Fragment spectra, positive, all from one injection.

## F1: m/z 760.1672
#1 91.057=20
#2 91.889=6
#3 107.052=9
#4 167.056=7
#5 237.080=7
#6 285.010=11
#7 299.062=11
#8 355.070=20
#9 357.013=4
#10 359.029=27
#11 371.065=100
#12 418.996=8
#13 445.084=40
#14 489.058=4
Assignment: No confident match or formula. Retention 6.5 min.

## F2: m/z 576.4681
#1 77.006=4 (C2H5OS+)
#2 83.086=4 (C6H11+)
#3 85.101=11 (C6H13+)
#4 89.006=2
#5 97.101=7 (C7H13+)
#6 105.001=100 (C3H5O2S+)
#7 107.016=1
#8 111.117=6 (C8H15+)
#9 123.011=7 (C3H7O3S+)
#10 273.188=6 (C15H29O2S+)
#11 291.199=6 (C15H31O3S+)
#12 345.210=13
#13 491.488=1
#14 531.408=13 (C30H59O5S+ (loss of C2H7N))
Assignment: C32H66NO5S+; most likely C32H62O5S as [M+NH4]+. No structure assigned. Likely class: Carboxylic acids and derivatives. Retention 6.5 min.

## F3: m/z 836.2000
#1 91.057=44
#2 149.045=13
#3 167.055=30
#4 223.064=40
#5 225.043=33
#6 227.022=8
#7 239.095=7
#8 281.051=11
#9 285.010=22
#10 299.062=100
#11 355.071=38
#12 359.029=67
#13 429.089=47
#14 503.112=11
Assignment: Not annotated. Retention 6.5 min.

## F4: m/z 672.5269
#1 87.044=9 (C4H7O2+)
#2 89.060=100 (C4H9O2+)
#3 91.058=8
#4 91.889=5
#5 131.070=5 (C6H11O3+)
#6 133.086=81 (C6H13O3+)
#7 167.056=8 (C5H11O6+)
#8 177.113=21 (C8H17O4+)
#9 221.139=4 (C10H21O5+)
#10 239.096=8
#11 299.061=6
#12 417.036=4
#13 459.280=20 (C20H43O11+)
#14 672.527=4 (C34H74NO11+ precursor)
Assignment: C34H74NO11+; most likely C34H70O11 as [M+NH4]+. No structure assigned. Likely class: Organooxygen compounds. Retention 6.6 min.
Structure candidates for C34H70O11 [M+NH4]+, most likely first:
CCCCCCCCCCCCCCOCCOCCOCCOCCOCCOCCOCCOCCOCCOCCO 28%
CCCCCCCCCCCCC(C)OCCOCCOCCOCCOCCOCCOCCOCCOCCOCCO (in silico) 5%
something else 67%

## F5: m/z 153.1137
#1 83.061=4
#2 84.056=2
#3 85.076=15 (C4H9N2+ (loss of C3H4N2))
#4 95.060=23 (C5H7N2+ (loss of C2H6N2))
#5 97.076=3
#6 109.076=7 (C6H9N2+ (loss of CH4N2))
#7 110.071=38 (C5H8N3+ (loss of C2H5N))
#8 111.080=19
#9 111.092=27 (C6H11N2+ (loss of CH2N2))
#10 112.051=2
#11 112.087=100 (C5H10N3+ (loss of C2H3N))
#12 126.103=4 (C6H12N3+ (loss of HCN))
#13 136.087=36 (C7H10N3+ (loss of NH3))
#14 153.114=66 (C7H13N4+ precursor)
Assignment: Ion formula C7H13N4+; adduct and structure open. Retention 6.6 min.

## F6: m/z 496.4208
#1 87.044=3
#2 89.060=100
#3 91.057=2
#4 91.890=2
#5 107.071=2
#6 133.086=73
#7 151.097=2
#8 177.112=19
#9 195.123=5 (C8H19O5+)
#10 237.080=3
#11 239.077=3
#12 239.149=4
#13 283.175=74 (C12H27O7+)
#14 361.026=4
Assignment: C26H58NO7+; most likely C26H54O7 as [M+NH4]+. No structure assigned. Likely class: Organooxygen compounds. Retention 6.6 min.
Structure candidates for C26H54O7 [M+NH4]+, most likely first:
3,6,9,12,15,18-Hexaoxadotriacontan-1-ol, CCCCCCCCCCCCCCOCCOCCOCCOCCOCCOCCO 30%
CCCCCCCCCCCCC(C)OCCOCCOCCOCCOCCOCCO (in silico) 7%
something else 63%

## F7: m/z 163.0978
#1 81.045=36 (C4H5N2+ (loss of C4H6N2))
#2 82.053=38
#3 95.060=11 (C5H7N2+ (loss of C3H4N2))
#4 97.076=11 (C5H9N2+ (loss of C3H2N2))
#5 98.071=3
#6 110.071=3
#7 120.056=2
#8 121.076=6 (C7H9N2+ (loss of CH2N2))
#9 122.071=94 (C6H8N3+ (loss of C2H3N))
#10 123.079=40 (C6H9N3+•)
#11 136.087=25 (C7H10N3+ (loss of HCN))
#12 140.082=24
#13 146.071=4 (C8H8N3+ (loss of NH3))
#14 163.098=100 (C8H11N4+ precursor)
Assignment: Ion formula C8H11N4+; adduct and structure open. Retention 6.7 min.

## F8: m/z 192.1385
#1 100.076=6 (C5H10NO+ (loss of C7H8))
#2 109.065=3
#3 109.076=4
#4 110.071=6
#5 112.087=3
#6 119.049=100 (C8H7O+ (loss of C4H11N))
#7 124.087=3
#8 134.072=3
#9 149.082=4
#10 150.102=4
#11 151.098=7
#12 152.106=3
#13 175.098=7
#14 192.139=84 (C12H18NO+ precursor)
Assignment: Ion formula C12H18NO+; adduct and structure open. Likely class: Benzene and substituted derivatives. Retention 6.7 min.

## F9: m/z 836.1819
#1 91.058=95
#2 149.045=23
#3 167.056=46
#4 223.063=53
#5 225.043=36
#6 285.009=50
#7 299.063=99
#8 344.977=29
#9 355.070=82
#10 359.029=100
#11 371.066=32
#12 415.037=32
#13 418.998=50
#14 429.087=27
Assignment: Unassigned. Retention 6.7 min.

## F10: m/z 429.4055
#1 81.070=8 (C6H9+)
#2 83.086=9 (C6H11+)
#3 95.086=9 (C7H11+)
#4 97.102=7 (C7H13+)
#5 107.086=4 (C8H11+)
#6 109.102=5 (C8H13+)
#7 111.081=4
#8 121.102=4
#9 123.117=3
#10 135.117=7 (C10H15+)
#11 250.933=3
#12 303.306=10 (C22H39+ (loss of C3H14N2O3))
#13 321.315=16 (C22H41O+ (loss of C3H12N2O2))
#14 338.342=100 (C22H44NO+ (loss of C3H9NO2))
Assignment: Ion formula C25H53N2O3+; adduct and structure open. Retention 6.8 min.

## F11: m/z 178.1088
#1 95.060=32 (C5H7N2+ (loss of C3H5N3))
#2 96.056=26 (C4H6N3+ (loss of C4H6N2))
#3 110.071=24 (C5H8N3+ (loss of C3H4N2))
#4 120.056=16 (C6H6N3+ (loss of C2H6N2))
#5 121.064=6
#6 122.072=6 (C6H8N3+ (loss of C2H4N2))
#7 124.087=6 (C6H10N3+ (loss of C2H2N2))
#8 135.066=5 (C6H7N4+ (loss of C2H5N))
#9 136.087=32 (C7H10N3+ (loss of CH2N2))
#10 137.082=100 (C6H9N4+ (loss of C2H3N))
#11 151.098=7 (C7H11N4+ (loss of HCN))
#12 154.098=4
#13 161.082=88 (C8H9N4+ (loss of NH3))
#14 178.109=67 (C8H12N5+ precursor)
Assignment: Ion formula C8H12N5+; adduct and structure open. Retention 6.9 min.

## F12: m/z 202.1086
#1 79.029=7 (C4H3N2+ (loss of C6H9N3))
#2 91.889=2
#3 93.045=10 (C5H5N2+ (loss of C5H7N3))
#4 95.060=2
#5 120.056=18 (C6H6N3+ (loss of C4H6N2))
#6 121.064=6
#7 129.147=3
#8 134.071=7 (C7H8N3+ (loss of C3H4N2))
#9 136.087=3
#10 161.082=100 (C8H9N4+ (loss of C2H3N))
#11 162.090=5
#12 175.098=6 (C9H11N4+ (loss of HCN))
#13 179.093=21
#14 202.109=43 (C10H12N5+ precursor)
Assignment: Ion formula C10H12N5+; adduct and structure open. Retention 7.1 min.

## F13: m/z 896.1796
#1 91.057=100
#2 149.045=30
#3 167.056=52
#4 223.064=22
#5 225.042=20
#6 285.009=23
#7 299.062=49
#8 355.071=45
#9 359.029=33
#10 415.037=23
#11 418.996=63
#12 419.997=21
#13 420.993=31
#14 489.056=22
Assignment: Unassigned. Retention 7.1 min.

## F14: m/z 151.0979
#1 81.045=15 (C4H5N2+ (loss of C3H6N2))
#2 83.061=10 (C4H7N2+ (loss of C3H4N2))
#3 84.056=3 (C3H6N3+ (loss of C4H5N))
#4 93.045=12 (C5H5N2+ (loss of C2H6N2))
#5 95.061=3
#6 107.061=3 (C6H7N2+ (loss of CH4N2))
#7 109.076=13 (C6H9N2+ (loss of CH2N2))
#8 110.071=66 (C5H8N3+ (loss of C2H3N))
#9 111.055=3
#10 111.079=70
#11 122.071=8 (C6H8N3+ (loss of CH3N))
#12 124.087=20 (C6H10N3+ (loss of HCN))
#13 134.071=29 (C7H8N3+ (loss of NH3))
#14 151.098=100 (C7H11N4+ precursor)
Assignment: Ion formula C7H11N4+; adduct and structure open. Retention 7.2 min.

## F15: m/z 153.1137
#1 83.060=4
#2 85.076=12 (C4H9N2+ (loss of C3H4N2))
#3 95.061=25 (C5H7N2+ (loss of C2H6N2))
#4 97.076=3
#5 98.071=3
#6 109.076=7 (C6H9N2+ (loss of CH4N2))
#7 110.071=27 (C5H8N3+ (loss of C2H5N))
#8 111.067=3
#9 111.080=13
#10 111.092=23 (C6H11N2+ (loss of CH2N2))
#11 112.087=100 (C5H10N3+ (loss of C2H3N))
#12 126.103=5 (C6H12N3+ (loss of HCN))
#13 136.087=43 (C7H10N3+ (loss of NH3))
#14 153.114=63 (C7H13N4+ precursor)
Assignment: Ion formula C7H13N4+; adduct and structure open. Retention 7.3 min.

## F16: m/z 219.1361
#1 82.945=6
#2 95.060=4 (C5H7N2+ (loss of C5H8N4))
#3 98.072=5 (C4H8N3+ (loss of C6H7N3))
#4 110.071=11 (C5H8N3+ (loss of C5H7N3))
#5 112.087=5 (C5H10N3+ (loss of C5H5N3))
#6 120.056=5 (C6H6N3+ (loss of C4H9N3))
#7 136.087=10 (C7H10N3+ (loss of C3H5N3))
#8 137.082=35 (C6H9N4+ (loss of C4H6N2))
#9 151.099=8 (C7H11N4+ (loss of C3H4N2))
#10 161.083=36 (C8H9N4+ (loss of C2H6N2))
#11 178.109=100 (C8H12N5+ (loss of C2H3N))
#12 179.093=7
#13 202.109=26 (C10H12N5+ (loss of NH3))
#14 219.136=37 (C10H15N6+ precursor)
Assignment: Ion formula C10H15N6+; adduct and structure open. Retention 7.3 min.

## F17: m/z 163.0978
#1 81.045=37 (C4H5N2+ (loss of C4H6N2))
#2 82.053=41
#3 95.060=11 (C5H7N2+ (loss of C3H4N2))
#4 97.076=11 (C5H9N2+ (loss of C3H2N2))
#5 98.071=3
#6 110.072=2
#7 120.056=2
#8 121.076=5 (C7H9N2+ (loss of CH2N2))
#9 122.071=90 (C6H8N3+ (loss of C2H3N))
#10 123.079=42 (C6H9N3+•)
#11 136.087=30 (C7H10N3+ (loss of HCN))
#12 140.082=20
#13 146.071=4 (C8H8N3+ (loss of NH3))
#14 163.098=100 (C8H11N4+ precursor)
Assignment: Ion formula C8H11N4+; adduct and structure open. Retention 7.7 min.

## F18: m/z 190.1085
#1 80.050=9 (C5H6N+ (loss of C4H6N4))
#2 85.040=4
#3 107.060=5 (C6H7N2+ (loss of C3H5N3))
#4 108.056=9 (C5H6N3+ (loss of C4H6N2))
#5 110.071=4 (C5H8N3+ (loss of C4H4N2))
#6 122.071=6 (C6H8N3+ (loss of C3H4N2))
#7 124.087=5 (C6H10N3+ (loss of C3H2N2))
#8 132.056=7 (C7H6N3+ (loss of C2H6N2))
#9 148.087=6 (C8H10N3+ (loss of CH2N2))
#10 149.082=100 (C7H9N4+ (loss of C2H3N))
#11 150.090=6
#12 163.098=6 (C8H11N4+ (loss of HCN))
#13 173.082=17 (C9H9N4+ (loss of NH3))
#14 190.108=30 (C9H12N5+ precursor)
Assignment: Ion formula C9H12N5+; adduct and structure open. Retention 7.7 min.

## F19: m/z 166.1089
#1 83.061=1
#2 84.056=2
#3 123.092=1
#4 124.087=15 (C6H10N3+ (loss of CH2N2))
#5 125.082=100 (C5H9N4+ (loss of C2H3N))
#6 149.082=18 (C7H9N4+ (loss of NH3))
#7 166.109=33 (C7H12N5+ precursor)
Assignment: Ion formula C7H12N5+; adduct and structure open. Retention 7.8 min.

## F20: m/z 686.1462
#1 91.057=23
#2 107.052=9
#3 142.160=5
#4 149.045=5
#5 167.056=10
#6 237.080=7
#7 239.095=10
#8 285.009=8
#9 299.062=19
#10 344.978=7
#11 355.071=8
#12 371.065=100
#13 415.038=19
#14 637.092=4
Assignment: No annotation. Retention 7.8 min.

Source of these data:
Acquired on: Q Exactive
Study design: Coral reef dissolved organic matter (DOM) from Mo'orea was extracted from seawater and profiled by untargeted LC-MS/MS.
Run type: blank
Method: Q Exactive LC-MS/MS, PPL extract
Dataset: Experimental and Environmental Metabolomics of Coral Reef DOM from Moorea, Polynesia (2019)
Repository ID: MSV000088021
